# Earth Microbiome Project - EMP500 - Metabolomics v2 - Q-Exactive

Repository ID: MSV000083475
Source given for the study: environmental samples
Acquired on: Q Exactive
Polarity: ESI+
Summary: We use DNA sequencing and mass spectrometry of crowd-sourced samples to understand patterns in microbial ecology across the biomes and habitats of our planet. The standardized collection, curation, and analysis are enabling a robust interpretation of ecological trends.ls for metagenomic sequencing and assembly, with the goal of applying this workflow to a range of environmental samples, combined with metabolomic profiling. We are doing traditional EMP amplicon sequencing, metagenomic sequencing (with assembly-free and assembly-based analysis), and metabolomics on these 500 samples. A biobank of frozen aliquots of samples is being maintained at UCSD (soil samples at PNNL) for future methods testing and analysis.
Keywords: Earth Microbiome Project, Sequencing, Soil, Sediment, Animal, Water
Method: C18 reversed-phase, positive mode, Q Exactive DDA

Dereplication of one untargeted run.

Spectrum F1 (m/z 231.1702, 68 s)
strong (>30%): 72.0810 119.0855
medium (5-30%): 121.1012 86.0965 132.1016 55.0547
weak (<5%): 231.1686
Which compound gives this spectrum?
C11H23N2O3+; most likely C11H22N2O3 as [M+H]+. No structure assigned. Class: Carboxylic acids and derivatives. (p = 0.96).
Assigned peaks: m/z 55.0547 C4H7+ loss of C7H16N2O3; m/z 72.0810 C4H10N+ loss of C7H13NO3; m/z 86.0965 C5H12N+ loss of C6H11NO3; m/z 119.0855 C9H11+ loss of C2H12N2O3; m/z 132.1016 C6H14NO2+ loss of C5H9NO; m/z 231.1686 C11H23N2O3+ precursor
Chance of each structure for C11H22N2O3 [M+H]+: Valylleucine, CC(C)CC(NC(=O)C(N)C(C)C)C(=O)O (8%); ValylIsoleucine, CCC(C)C(NC(=O)C(N)C(C)C)C(=O)O (5%); not listed (87%)

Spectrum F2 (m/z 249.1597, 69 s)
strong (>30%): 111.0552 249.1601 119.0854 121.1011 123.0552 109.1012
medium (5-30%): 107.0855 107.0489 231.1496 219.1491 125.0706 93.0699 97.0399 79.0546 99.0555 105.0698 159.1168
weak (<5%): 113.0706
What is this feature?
Ion formula C14H21N2O2+; adduct and structure open. (p = 0.97).
Assigned peaks: m/z 79.0546 C6H7+ loss of C8H14N2O2; m/z 93.0699 C7H9+ loss of C7H12N2O2; m/z 97.0399 C4H5N2O+ loss of C10H16O; m/z 99.0555 C4H7N2O+ loss of C10H14O; m/z 105.0698 C8H9+ loss of C6H12N2O2; m/z 107.0489 C7H7O+ loss of C7H14N2O; m/z 107.0855 C8H11+ loss of C6H10N2O2; m/z 109.1012 C8H13+ loss of C6H8N2O2; m/z 111.0552 C5H7N2O+ loss of C9H14O; m/z 113.0706 C5H9N2O+ loss of C9H12O; m/z 119.0854 C9H11+ loss of C5H10N2O2; m/z 123.0552 C6H7N2O+ loss of C8H14O; m/z 125.0706 C6H9N2O+ loss of C8H12O; m/z 159.1168 C12H15+ loss of C2H6N2O2; m/z 219.1491 C13H19N2O+ loss of CH2O; m/z 231.1496 C14H19N2O+ loss of H2O; m/z 249.1601 C14H21N2O2+ precursor

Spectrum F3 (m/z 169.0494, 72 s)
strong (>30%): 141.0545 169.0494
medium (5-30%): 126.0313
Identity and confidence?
C8H9O4+; most likely C8H8O4 as [M+H]+. No structure assigned. (p = 0.92).
Assigned peaks: m/z 126.0313 C6H6O3+•; m/z 141.0545 C7H9O3+ loss of CO; m/z 169.0494 C8H9O4+ precursor
Chance of each structure for C8H8O4 [M+H]+: 3-methoxy-6-methylcyclohex-5-ene-1,2,4-trione, COC1C(=O)C=C(C)C(=O)C1=O (33%); 3-hydroxy-4-methoxy-6-oxocyclohexa-2,4-diene-1-carbaldehyde, COC1=CC(=O)C(C=O)C=C1O (12%); (3-hydroxy-4-methoxyphenyl) formate, COc1ccc(OC=O)cc1O (4%); not listed (51%)
